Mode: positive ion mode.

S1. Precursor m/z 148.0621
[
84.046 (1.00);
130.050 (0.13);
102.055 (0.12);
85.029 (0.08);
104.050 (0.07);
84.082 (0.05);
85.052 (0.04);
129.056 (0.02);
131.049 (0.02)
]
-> Best structure, with high confidence: glutamic acid, NC(CCC(=O)O)C(=O)O (C5H9NO4, [M+H]+). Likely class: Carboxylic acids and derivatives. (p = 0.92). Elutes at 0.5 min.
Structure candidates for C5H9NO4 [M+H]+, most likely first: 0.92 glutamic acid, NC(CCC(=O)O)C(=O)O | 0.08 other
Peaks: 130.050 C5H8NO3+ | 102.055 C4H8NO2+ | 85.029 C4H5O2+ | 84.046 C4H6NO+

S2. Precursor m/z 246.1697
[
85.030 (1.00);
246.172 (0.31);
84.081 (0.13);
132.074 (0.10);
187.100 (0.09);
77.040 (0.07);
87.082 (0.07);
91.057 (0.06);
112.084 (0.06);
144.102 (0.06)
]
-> Composition C12H24NO4+; not identified further. (p = 0.96). Elutes at 2.2 min.
Peaks: 246.172 C12H24NO4+ (precursor) | 187.100 C9H15O4+ | 144.102 C7H14NO2+ | 91.057 C7H7+ | 87.082 C5H11O+ | 85.030 C4H5O2+ | 84.081 C5H10N+ | 77.040 C6H5+

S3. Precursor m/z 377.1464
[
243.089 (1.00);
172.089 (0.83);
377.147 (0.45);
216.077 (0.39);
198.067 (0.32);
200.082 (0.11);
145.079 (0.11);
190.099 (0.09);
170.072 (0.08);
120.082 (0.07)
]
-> Best structure, with high confidence: Riboflavin, Cc1cc2nc3c(=O)[nH]c(=O)nc-3n(CC(O)C(O)C(O)CO)c2cc1C (C17H20N4O6, [M+H]+). Likely class: Pteridines and derivatives. (p = 0.90). Elutes at 2.3 min.
Structure candidates for C17H20N4O6 [M+H]+, most likely first: 0.90 Riboflavin, Cc1cc2nc3c(=O)[nH]c(=O)nc-3n(CC(O)C(O)C(O)CO)c2cc1C | 0.10 other
Peaks: 377.147 C17H21N4O6+ (precursor) | 216.077 C11H10N3O2+ | 200.082 C11H10N3O+ | 198.067 C11H8N3O+ | 190.099 C10H12N3O+ | 172.089 C10H10N3+ | 170.072 C10H8N3+ | 145.079 C9H9N2+ | 120.082 C8H10N+

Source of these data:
Sample origin: Mus musculus
MS platform: maXis
Material: heart tissue
Health: chronic Trypanosoma cruzi infection (Chagas disease)
Project: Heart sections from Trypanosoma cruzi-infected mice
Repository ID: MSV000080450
